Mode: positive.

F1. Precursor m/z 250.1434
57.0703 ... 10 (C4H9+ (loss of C10H11NO3))
69.0702 ... 7 (C5H9+ (loss of C9H11NO3))
85.0648 ... 7 (C5H9O+ (loss of C9H11NO2))
86.0965 ... 100 (C5H12N+ (loss of C9H8O3))
91.0542 ... 35 (C7H7+ (loss of C7H13NO3))
93.0699 ... 5 (C7H9+ (loss of C7H11NO3))
95.0854 ... 5 (C7H11+ (loss of C7H9NO3))
120.0807 ... 89 (C8H10N+ (loss of C6H10O3))
132.1019 ... 27 (C6H14NO2+ (loss of C8H6O))
135.1169 ... 6 (C10H15+ (loss of C4H5NO3))
136.1201 ... 5
153.1274 ... 4
166.0863 ... 55 (C9H12NO2+ (loss of C5H8O))
204.1383 ... 27 (C13H18NO+ (loss of CH2O2))
250.1443 ... 4 (C14H20NO3+ (precursor))
Level 3: C14H19NO3 | [M+H]+ | 2-pentanamido-3-phenylpropanoic acid or isomer | CCCCC(=O)NC(Cc1ccccc1)C(=O)O. tR 244 s.

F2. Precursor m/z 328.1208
57.0703 ... 21 (C4H9+)
60.0448 ... 23 (C2H6NO+)
84.0444 ... 21 (C4H6NO+)
85.0284 ... 21 (C4H5O2+)
88.0393 ... 19 (C3H6NO2+)
122.0267 ... 12 (C3H8NO2S+)
130.0498 ... 100 (C5H8NO3+ (loss of C10H14O2S))
141.0003 ... 37 (C6H5O2S+ (loss of C9H17NO3))
148.0732 ... 33
153.0731 ... 16 (C9H13S+ (loss of C6H9NO5))
162.0220 ... 74 (C5H8NO3S+ (loss of C10H14O2))
163.0751 ... 23 (C10H11O2+ (loss of C5H11NO3S))
164.0373 ... 9 (C5H10NO3S+ (loss of C10H12O2))
167.0162 ... 32 (C8H7O2S+ (loss of C7H15NO3))
197.0630 ... 83 (C10H13O2S+ (loss of C5H9NO3))
204.0990 ... 12
213.0208 ... 11 (C9H9O4S+ (loss of C6H13NO))
223.0791 ... 25 (C12H15O2S+ (loss of C3H7NO3))
230.0483 ... 28 (C9H12NO4S+ (loss of C6H10O))
251.0743 ... 10 (C13H15O3S+ (loss of C2H7NO2))
272.0580 ... 33 (C11H14NO5S+ (loss of C4H8))
286.1092 ... 14 (C13H20NO4S+ (loss of C2H2O))
Ion C15H22NO5S+, likely [M+H]+ of C15H21NO5S; structure open. Class: Carboxylic acids and derivatives. tR 244 s.
Candidates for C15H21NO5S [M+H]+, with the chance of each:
0.09 CC(=O)NC(CSc1cc(O)c(C(C)(C)C)cc1O)C(=O)O (in silico)
0.03 CC(=O)NC(CSc1c(O)ccc(O)c1C(C)(C)C)C(=O)O (in silico)
0.88 not listed

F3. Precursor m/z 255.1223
61.0401 ... 4
81.0699 ... 6 (C6H9+ (loss of C7H10O5))
85.0284 ... 15 (C4H5O2+ (loss of C9H14O3))
93.0699 ... 5 (C7H9+ (loss of C6H10O5))
95.0854 ... 6 (C7H11+ (loss of C6H8O5))
107.0856 ... 4 (C8H11+ (loss of C5H8O5))
109.1014 ... 5 (C8H13+ (loss of C5H6O5))
131.0852 ... 4 (C10H11+ (loss of C3H8O5))
135.0804 ... 26 (C9H11O+ (loss of C4H8O4))
145.1012 ... 5 (C11H13+ (loss of C2H6O5))
147.1164 ... 4 (C11H15+ (loss of C2H4O5))
149.0958 ... 5 (C10H13O+ (loss of C3H6O4))
152.9734 ... 8
159.1170 ... 4 (C12H15+ (loss of CH4O5))
170.9847 ... 6
177.0296 ... 10
177.0913 ... 11 (C11H13O2+ (loss of C2H6O3))
191.1066 ... 7 (C12H15O2+ (loss of CH2O2 + H2O))
195.1015 ... 100 (C11H15O3+ (loss of C2H4O2))
196.1054 ... 6
219.1383 ... 4
237.1118 ... 11 (C13H17O4+ (loss of H2O))
Ion C13H19O5+, likely [M+H]+ of C13H18O5; structure open. tR 245 s.
Candidates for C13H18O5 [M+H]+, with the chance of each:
0.35 3,4-dimethyl-5-carboxyethyl-2-furanbutanoic acid, Cc1c(CCCC(=O)O)oc(CCC(=O)O)c1C
0.10 4-methyl-5-carboxyethyl-2-furanpentanoic acid, Cc1cc(CCCCC(=O)O)oc1CCC(=O)O
0.55 not listed

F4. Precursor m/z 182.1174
106.0368 ... 8
113.9637 ... 10
122.0964 ... 100 (C8H12N+ (loss of C2H4O2))
123.0996 ... 6
131.9742 ... 5
135.0076 ... 5
135.0553 ... 5
164.1070 ... 9 (C10H14NO+ (loss of H2O))
182.1175 ... 40 (C10H16NO2+ (precursor))
Ion C10H16NO2+, likely [M+H]+ of C10H15NO2; structure open. tR 245 s.
Candidates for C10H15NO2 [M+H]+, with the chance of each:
0.13 3-(2,4,5-trimethyl-1H-pyrrol-3-yl)propanoic acid, Cc1[nH]c(C)c(CCC(=O)O)c1C
0.06 3-(3,4,5-trimethyl-1H-pyrrol-2-yl)propanoic acid, Cc1[nH]c(CCC(=O)O)c(C)c1C
0.81 not listed

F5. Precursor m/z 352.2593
122.0964 ... 21 (C8H12N+)
126.0912 ... 4 (C7H12NO+)
164.1070 ... 11 (C10H14NO+ (loss of C9H20N2O2))
182.1176 ... 100 (C10H16NO2+ (loss of C9H18N2O))
183.1210 ... 5
247.1804 ... 18 (C15H23N2O+ (loss of C4H11NO2))
289.1910 ... 5 (C17H25N2O2+ (loss of C2H9NO))
307.2010 ... 41 (C17H27N2O3+ (loss of C2H7N))
308.2041 ... 4
Ion formula probably C19H34N3O3+. tR 246 s.

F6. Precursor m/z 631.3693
81.0700 ... 17 (C6H9+)
95.0856 ... 9 (C7H11+)
107.0854 ... 10 (C8H11+)
119.0856 ... 10 (C9H11+)
141.0182 ... 5 (C6H5O4+)
145.0860 ... 22 (C7H13O3+)
145.1010 ... 10 (C11H13+)
147.1169 ... 8 (C11H15+)
159.1171 ... 13 (C12H15+)
161.1326 ... 11 (C12H17+)
171.1170 ... 5 (C13H15+)
185.1328 ... 5 (C14H17+)
213.1638 ... 11 (C16H21+)
227.1799 ... 12 (C17H23+)
241.1960 ... 5 (C18H25+)
253.1952 ... 24 (C19H25+)
255.2106 ... 5 (C19H27+)
365.2839 ... 18
383.2947 ... 24
401.3049 ... 100 (C26H41O3+)
402.3085 ... 18
419.3168 ... 40 (C26H43O4+)
Ion C32H55O12+, likely [M+H]+ of C32H54O12; structure open. Class: Steroids and steroid derivatives. tR 248 s.

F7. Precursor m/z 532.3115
62.0604 ... 100 (C2H8NO+)
81.0699 ... 22 (C6H9+)
93.0700 ... 9 (C7H9+)
95.0854 ... 25 (C7H11+)
107.0854 ... 23 (C8H11+)
109.1010 ... 22 (C8H13+)
114.0660 ... 29
121.1009 ... 25 (C9H13+)
123.1166 ... 9 (C9H15+)
133.1010 ... 10 (C10H13+)
135.1167 ... 21 (C10H15+)
147.1164 ... 22 (C11H15+)
149.1324 ... 16 (C11H17+)
161.1322 ... 9 (C12H17+)
183.0648 ... 21 (C9H11O4+)
274.2252 ... 8
277.2154 ... 28 (C18H29O2+)
295.1999 ... 10
303.2297 ... 22
320.2585 ... 94 (C20H34NO2+)
338.2682 ... 32 (C20H36NO3+ (loss of C6H10O7))
356.2797 ... 27 (C20H38NO4+ (loss of C6H8O6))
The ion is C26H46NO10+. tR 250 s.

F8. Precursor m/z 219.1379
79.0543 ... 19 (C6H7+ (loss of C8H12O2))
81.0700 ... 34 (C6H9+ (loss of C8H10O2))
91.0542 ... 28 (C7H7+ (loss of C7H12O2))
93.0702 ... 25 (C7H9+ (loss of C7H10O2))
95.0853 ... 33 (C7H11+ (loss of C7H8O2))
99.0803 ... 27 (C6H11O+ (loss of C8H8O))
105.0698 ... 20 (C8H9+ (loss of C6H10O2))
107.0491 ... 20 (C7H7O+ (loss of C7H12O))
107.0854 ... 19 (C8H11+ (loss of C6H8O2))
109.0647 ... 19 (C7H9O+ (loss of C7H10O))
117.0698 ... 21 (C9H9+ (loss of C5H10O2))
121.0649 ... 38 (C8H9O+ (loss of C6H10O))
123.0804 ... 22 (C8H11O+ (loss of C6H8O))
131.0855 ... 25 (C10H11+ (loss of C4H8O2))
145.1010 ... 23 (C11H13+ (loss of C3H6O2))
159.1166 ... 30 (C12H15+ (loss of C2H4O2))
163.0748 ... 19 (C10H11O2+ (loss of C4H8))
173.1324 ... 54 (C13H17+ (loss of CH2O2))
177.9666 ... 49
183.1168 ... 20 (C14H15+ (loss of 2 H2O))
201.1270 ... 70 (C14H17O+ (loss of H2O))
219.1381 ... 100 (C14H19O2+ (precursor))
The ion is C14H19O2+. tR 252 s.

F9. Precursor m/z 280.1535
86.0965 ... 100 (C5H12N+ (loss of C10H10O4))
121.0648 ... 6 (C8H9O+ (loss of C7H13NO3))
132.1019 ... 15 (C6H14NO2+ (loss of C9H8O2))
234.1488 ... 34 (C14H20NO2+ (loss of CH2O2))
The ion is C15H22NO4+. Class: Carboxylic acids and derivatives. tR 252 s.

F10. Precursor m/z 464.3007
76.0395 ... 24 (C2H6NO2+)
81.0700 ... 18 (C6H9+)
93.0698 ... 16 (C7H9+)
95.0855 ... 25 (C7H11+)
119.0855 ... 22 (C9H11+)
133.1012 ... 22 (C10H13+)
147.1172 ... 22 (C11H15+)
158.0814 ... 20 (C7H12NO3+)
161.1323 ... 14 (C12H17+)
175.1483 ... 16 (C13H19+)
229.1582 ... 16 (C16H21O+)
243.1376 ... 16 (C16H19O2+)
289.1042 ... 42
289.1397 ... 17
289.2151 ... 18 (C19H29O2+ (loss of C7H13NO4))
307.2415 ... 19 (C23H31+ (loss of C3H11NO6))
331.2290 ... 22 (C24H29N+•)
335.2363 ... 40 (C24H31O+ (loss of C2H11NO5))
349.2363 ... 16 (C21H33O4+ (loss of C5H9NO2))
353.2476 ... 100 (C24H33O2+ (loss of C2H9NO4))
371.2578 ... 27 (C24H35O3+ (loss of C2H7NO3))
428.2785 ... 55 (C26H38NO4+ (loss of 2 H2O))
Ion C26H42NO6+, likely [M+H]+ of C26H41NO6; structure open. Class: Steroids and steroid derivatives. tR 253 s.

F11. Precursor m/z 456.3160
59.0496 ... 75 (C3H7O+)
103.0754 ... 18 (C5H11O2+)
117.0910 ... 8 (C6H13O2+)
131.0703 ... 100 (C6H11O3+)
189.1122 ... 4 (C9H17O4+)
Ion C21H46NO9+, likely [M+NH4]+ of C21H42O9; structure open. Class: Organooxygen compounds. tR 254 s.
Candidates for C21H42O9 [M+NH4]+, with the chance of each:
0.15 CC(O)COC(C)COC(C)COC(C)COC(C)COC(C)COC(C)C(=O)O (in silico)
0.05 CC(O)COC(C)COC(C)COC(C)COC(C)COC(C)COCCC(=O)O
0.80 not listed

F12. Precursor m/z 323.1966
81.0700 ... 39 (C6H9+)
84.0445 ... 34 (C4H6NO+)
91.0542 ... 38 (C7H7+)
93.0699 ... 58 (C7H9+)
95.0853 ... 14 (C7H11+)
99.0440 ... 40 (C5H7O2+)
101.0710 ... 17 (C4H9N2O+)
107.0854 ... 17 (C8H11+)
129.0657 ... 26 (C5H9N2O2+ (loss of C12H18O2))
130.0499 ... 100 (C5H8NO3+ (loss of C12H19NO))
130.0642 ... 15 (C9H8N+ (loss of C8H19NO4))
133.1012 ... 19 (C10H13+ (loss of C7H14N2O4))
135.1168 ... 19 (C10H15+ (loss of C7H12N2O4))
146.0602 ... 19 (C9H8NO+ (loss of C8H19NO3))
147.0763 ... 48 (C5H11N2O3+ (loss of C12H16O))
149.1326 ... 21 (C11H17+ (loss of C6H10N2O4))
159.0918 ... 49 (C10H11N2+ (loss of C7H16O4))
159.1167 ... 39 (C12H15+ (loss of C5H12N2O4))
177.1274 ... 80 (C12H17O+ (loss of C5H10N2O3))
188.0707 ... 78
205.0971 ... 18 (C11H13N2O2+ (loss of C6H14O2))
277.1333 ... 18
Ion C17H27N2O4+, likely [M+H]+ of C17H26N2O4; structure open. Class: Carboxylic acids and derivatives. tR 256 s.

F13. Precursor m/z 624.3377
141.0181 ... 9 (C6H5O4+)
145.1012 ... 40 (C11H13+)
147.1168 ... 9 (C11H15+)
149.1325 ... 15 (C11H17+)
161.1325 ... 8 (C12H17+)
199.1481 ... 9 (C15H19+)
201.1639 ... 10 (C15H21+)
213.1638 ... 8 (C16H21+)
215.1794 ... 11 (C16H23+)
227.1434 ... 8 (C16H19O+)
245.1535 ... 9 (C16H21O2+)
309.2569 ... 100 (C23H33+)
310.2603 ... 11
319.2414 ... 13 (C24H31+)
337.2523 ... 33 (C24H33O+)
355.2632 ... 62 (C24H35O2+)
356.2664 ... 8
373.2738 ... 18 (C24H37O3+)
412.2853 ... 11 (C26H38NO3+)
430.2949 ... 38 (C26H40NO4+ (loss of C6H10O7))
448.3056 ... 87 (C26H42NO5+ (loss of C6H8O6))
449.3086 ... 10
Ion C32H50NO11+, likely [M+H]+ of C32H49NO11; structure open. Class: Steroids and steroid derivatives. tR 257 s.

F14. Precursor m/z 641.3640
123.1170 ... 4 (C9H15+)
141.0181 ... 6 (C6H5O4+)
145.1010 ... 17 (C11H13+)
149.1324 ... 7 (C11H17+)
159.1170 ... 5 (C12H15+)
215.1798 ... 5 (C16H23+)
227.1434 ... 4 (C16H19O+)
245.1538 ... 6 (C16H21O2+)
309.2567 ... 65 (C23H33+)
310.2608 ... 6
319.2416 ... 9 (C24H31+)
337.2518 ... 20 (C24H33O+)
355.2635 ... 38 (C24H35O2+)
356.2670 ... 5
373.2735 ... 14 (C24H37O3+)
412.2853 ... 7 (C26H38NO3+)
430.2957 ... 25 (C26H40NO4+)
448.3057 ... 100 (C26H42NO5+ (loss of C6H11NO6))
449.3086 ... 16
Ion C32H53N2O11+, likely [M+NH4]+ of C32H49NO11; structure open. Class: Steroids and steroid derivatives. tR 257 s.
Candidates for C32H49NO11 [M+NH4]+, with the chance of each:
0.08 CC(CCC(=O)NCC(=O)O)C1CCC2C3CCC4CC(OC(=O)C(O)C(O)C(O)C(O)C=O)CCC4(C)C3CC(=O)C12C (in silico)
0.06 CC(CCC(=O)NCC(=O)O)C1CCC2C3CCC4CC(OC5OC(C(=O)O)C(O)C(O)C5O)CCC4(C)C3CC(=O)C12C (in silico)
0.86 not listed

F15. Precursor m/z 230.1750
71.0858 ... 17 (C5H11+ (loss of C7H13NO3))
86.0965 ... 100 (C5H12N+ (loss of C7H12O3))
99.0804 ... 12 (C6H11O+ (loss of C6H13NO2))
132.1018 ... 64 (C6H14NO2+ (loss of C6H10O))
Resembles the [M+H]+ spectrum of Leu-C7:0 (CCCCCCC(=O)NC(CC(C)C)C(=O)O, m/z 244.1907); the precursor differs by -CH2. So [M+H]+ of C12H23NO3. Most simply one CH2 fewer (demethylated form or lower homolog), position undetermined. tR 261 s.

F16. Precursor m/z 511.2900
61.0399 ... 16
81.0699 ... 29 (C6H9+)
95.0855 ... 20 (C7H11+)
109.1012 ... 16 (C8H13+)
133.1012 ... 31 (C10H13+)
135.1166 ... 16 (C10H15+)
137.0597 ... 46 (C8H9O2+)
141.0180 ... 57 (C6H5O4+)
147.1171 ... 20 (C11H15+)
151.1120 ... 18 (C10H15O+)
157.1015 ... 13 (C12H13+)
159.0291 ... 14 (C6H7O5+)
159.1171 ... 21 (C12H15+)
161.1327 ... 14 (C12H17+)
171.1173 ... 14 (C13H15+)
185.1324 ... 14 (C14H17+)
255.2095 ... 29 (C19H27+)
257.1894 ... 16 (C18H25O+)
281.2262 ... 100 (C21H29+)
299.2361 ... 92 (C21H31O+)
317.2474 ... 28 (C21H33O2+ (loss of C6H10O7))
335.2188 ... 27
Ion C27H43O9+, likely [M+H]+ of C27H42O9; structure open. Class: Steroids and steroid derivatives. tR 262 s.

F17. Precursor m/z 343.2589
85.0285 ... 9 (C4H5O2+)
162.1125 ... 100 (C7H16NO3+ (loss of C11H19NO))
182.1539 ... 22 (C11H20NO+ (loss of C7H15NO3))
200.1644 ... 5 (C11H22NO2+ (loss of C7H13NO2))
284.1851 ... 21 (C15H26NO4+ (loss of C3H9N))
343.2593 ... 8 (C18H35N2O4+ (precursor))
Ion formula probably C18H35N2O4+. tR 262 s.

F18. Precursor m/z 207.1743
67.0545 ... 15 (C5H7+ (loss of C9H16O))
81.0700 ... 28 (C6H9+ (loss of C8H14O))
84.9598 ... 85
91.0543 ... 12 (C7H7+ (loss of C7H16O))
93.0698 ... 16 (C7H9+ (loss of C7H14O))
95.0855 ... 33 (C7H11+ (loss of C7H12O))
102.9702 ... 23
105.0699 ... 12 (C8H9+ (loss of C6H14O))
107.0855 ... 23 (C8H11+ (loss of C6H12O))
109.1012 ... 30 (C8H13+ (loss of C6H10O))
119.0855 ... 35 (C9H11+ (loss of C5H12O))
121.1012 ... 17 (C9H13+ (loss of C5H10O))
123.1168 ... 21 (C9H15+ (loss of C5H8O))
125.9861 ... 12
133.1011 ... 43 (C10H13+ (loss of C4H10O))
135.1170 ... 11 (C10H15+ (loss of C4H8O))
143.9968 ... 41
147.1168 ... 31 (C11H15+ (loss of C3H8O))
161.1327 ... 13 (C12H17+ (loss of C2H6O))
163.1482 ... 15 (C12H19+ (loss of C2H4O))
189.1637 ... 100 (C14H21+ (loss of H2O))
207.1744 ... 76 (C14H23O+ (precursor))
The ion is C14H23O+. May be an in-source fragment. tR 265 s.

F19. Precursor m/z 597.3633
81.0699 ... 10 (C6H9+)
95.0855 ... 18 (C7H11+)
107.0856 ... 13 (C8H11+)
119.0857 ... 9 (C9H11+)
126.0549 ... 11
129.0911 ... 23 (C7H13O2+)
135.1168 ... 13 (C10H15+)
145.1013 ... 19 (C11H13+)
147.1170 ... 11 (C11H15+)
159.1170 ... 14 (C12H15+)
161.1326 ... 11 (C12H17+)
201.1637 ... 11 (C15H21+)
204.0869 ... 10
213.1643 ... 14 (C16H21+)
227.1792 ... 13 (C17H23+)
241.1950 ... 10 (C18H25+)
253.1947 ... 18 (C19H25+)
255.2109 ... 10 (C19H27+)
323.2730 ... 13 (C24H35+)
349.2887 ... 32
367.2991 ... 31 (C26H39O+)
385.3102 ... 100 (C26H41O2+)
The ion is C32H53O10+. Class: Steroids and steroid derivatives. tR 267 s.

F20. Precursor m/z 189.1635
67.0547 ... 5 (C5H7+ (loss of C9H14))
69.0703 ... 5 (C5H9+ (loss of C9H12))
79.0544 ... 4 (C6H7+ (loss of C8H14))
81.0700 ... 15 (C6H9+ (loss of C8H12))
88.9527 ... 6
91.0545 ... 18 (C7H7+ (loss of C7H14))
93.0700 ... 10 (C7H9+ (loss of C7H12))
95.0856 ... 13 (C7H11+ (loss of C7H10))
100.0758 ... 4
105.0699 ... 25 (C8H9+ (loss of C6H12))
107.0852 ... 19 (C8H11+ (loss of C6H10))
119.0855 ... 28 (C9H11+ (loss of C5H10))
121.1014 ... 6 (C9H13+ (loss of C5H8))
129.0544 ... 4
130.0495 ... 10
133.1011 ... 52 (C10H13+ (loss of C4H8))
137.0405 ... 5
147.0249 ... 24
147.1165 ... 31 (C11H15+ (loss of C3H6))
161.1325 ... 13 (C12H17+ (loss of C2H4))
165.0355 ... 4
189.1637 ... 100 (C14H21+ (precursor))
The ion is C14H21+. tR 271 s.

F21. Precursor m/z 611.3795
81.0701 ... 11 (C6H9+)
93.0700 ... 7 (C7H9+)
95.0856 ... 8 (C7H11+)
107.0852 ... 17 (C8H11+)
109.1010 ... 42 (C8H13+)
127.1117 ... 27 (C8H15O+)
133.1010 ... 9 (C10H13+)
135.1167 ... 11 (C10H15+)
141.0189 ... 8 (C6H5O4+)
159.1169 ... 20 (C12H15+)
161.1325 ... 21 (C12H17+)
199.1475 ... 7 (C15H19+)
201.1627 ... 7 (C15H21+)
213.1636 ... 9 (C16H21+)
227.1796 ... 10 (C17H23+)
253.1949 ... 24 (C19H25+)
255.2106 ... 19 (C19H27+)
363.3067 ... 44
381.3152 ... 100 (C27H41O+)
382.3196 ... 18
399.3254 ... 42 (C27H43O2+)
417.3342 ... 21 (C27H45O3+ (loss of C6H10O7))
The ion is C33H55O10+. Class: Steroids and steroid derivatives. tR 274 s.

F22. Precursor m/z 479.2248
61.0401 ... 90
67.0546 ... 6 (C5H7+)
69.0702 ... 9 (C5H9+)
81.0700 ... 17 (C6H9+)
93.0700 ... 7 (C7H9+)
95.0855 ... 22 (C7H11+)
97.1012 ... 8 (C7H13+)
107.0854 ... 8 (C8H11+)
109.1013 ... 33 (C8H13+)
119.0853 ... 7 (C9H11+)
121.1012 ... 15 (C9H13+)
123.0554 ... 15
123.1169 ... 31 (C9H15+)
133.1012 ... 21 (C10H13+)
149.1328 ... 8 (C11H17+)
187.1122 ... 7 (C13H15O+)
189.1635 ... 51 (C14H21+)
207.1745 ... 35 (C14H23O+)
217.0316 ... 13 (C6H10NaO7+)
225.1846 ... 8 (C14H25O2+)
249.1861 ... 6 (C16H25O2+)
303.1923 ... 100 (C17H28NaO3+ (loss of C6H8O6))
Ion C23H36NaO9+, likely [M+Na]+ of C23H36O9; structure open. tR 278 s.

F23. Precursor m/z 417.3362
81.0700 ... 28 (C6H9+)
85.0280 ... 9
93.0699 ... 12 (C7H9+)
95.0854 ... 30 (C7H11+)
107.0855 ... 9 (C8H11+)
109.1012 ... 41 (C8H13+)
121.1013 ... 13 (C9H13+)
123.1168 ... 13 (C9H15+)
133.1015 ... 10 (C10H13+)
135.1169 ... 14 (C10H15+)
145.1012 ... 35 (C11H13+)
147.1171 ... 11 (C11H15+)
159.1173 ... 11 (C12H15+)
161.1312 ... 9
173.1326 ... 8 (C13H17+)
201.1640 ... 8 (C15H21+)
213.1641 ... 9 (C16H21+)
253.1951 ... 11
363.3048 ... 10 (C27H39+ (loss of 3 H2O))
381.3155 ... 100 (C27H41O+ (loss of 2 H2O))
399.3252 ... 29 (C27H43O2+ (loss of H2O))
417.3375 ... 11 (C27H45O3+ (precursor))
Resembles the [M+H-H2O]+ spectrum of Deoxycholic acid (CC(CCC(=O)O)C1CCC2C3CCC4CC(O)CCC4(C)C3CC(O)C12C, m/z 375.2894); the precursor differs by +C3H6. Ion formula C27H45O3+. The scaffold is a hypothesis. tR 280 s.

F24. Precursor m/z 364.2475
60.0812 ... 7 (C3H10N+)
81.0699 ... 13 (C6H9+)
85.0285 ... 100 (C4H5O2+)
95.0857 ... 7 (C7H11+)
103.0392 ... 5 (C4H7O3+)
105.0699 ... 5 (C8H9+)
119.0856 ... 13 (C9H11+)
123.1167 ... 6 (C9H15+)
161.1321 ... 26 (C12H17+)
182.0816 ... 12 (C9H12NO3+ (loss of C12H22O))
183.0845 ... 4
185.1330 ... 7 (C14H17+ (loss of C7H17NO4))
203.1069 ... 16 (C13H15O2+ (loss of C8H19NO2))
203.1422 ... 6 (C14H19O+ (loss of C7H15NO3))
305.1370 ... 21
364.2488 ... 71 (C21H34NO4+ (precursor))
The ion is C21H34NO4+. Class: Fatty Acyls. tR 281 s.

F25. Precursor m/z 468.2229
57.0704 ... 6 (C4H9+)
85.0285 ... 9 (C4H5O2+)
120.0808 ... 100 (C8H10N+)
131.0339 ... 4 (C5H7O4+)
131.0490 ... 6 (C9H7O+)
141.0184 ... 17 (C6H5O4+)
149.0596 ... 5 (C9H9O2+)
166.0862 ... 45 (C9H12NO2+)
246.1848 ... 8 (C16H24NO+)
274.1805 ... 7 (C17H24NO2+ (loss of C6H10O7))
292.1906 ... 5 (C17H26NO3+ (loss of C6H8O6))
324.1075 ... 5 (C15H18NO7+ (loss of C8H16O2))
Ion C23H34NO9+, likely [M+H]+ of C23H33NO9; structure open. Class: Carboxylic acids and derivatives. tR 283 s.
Candidates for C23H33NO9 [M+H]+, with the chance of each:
0.19 CCCCCCCC(=O)NC(Cc1ccccc1)C(=O)OC1OC(C(=O)O)C(O)C(O)C1O (in silico)
0.81 not listed

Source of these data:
Sample origin: Homo sapiens
Acquired on: Q Exactive
Preparation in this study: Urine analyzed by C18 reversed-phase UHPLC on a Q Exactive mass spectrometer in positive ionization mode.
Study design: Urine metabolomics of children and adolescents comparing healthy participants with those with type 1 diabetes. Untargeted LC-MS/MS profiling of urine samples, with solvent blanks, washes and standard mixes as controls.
This injection: material: urine; clinical group: healthy; method: C18 RP-UHPLC positive mode, Q Exactive
Project: SEED Grants - - Urine
MassIVE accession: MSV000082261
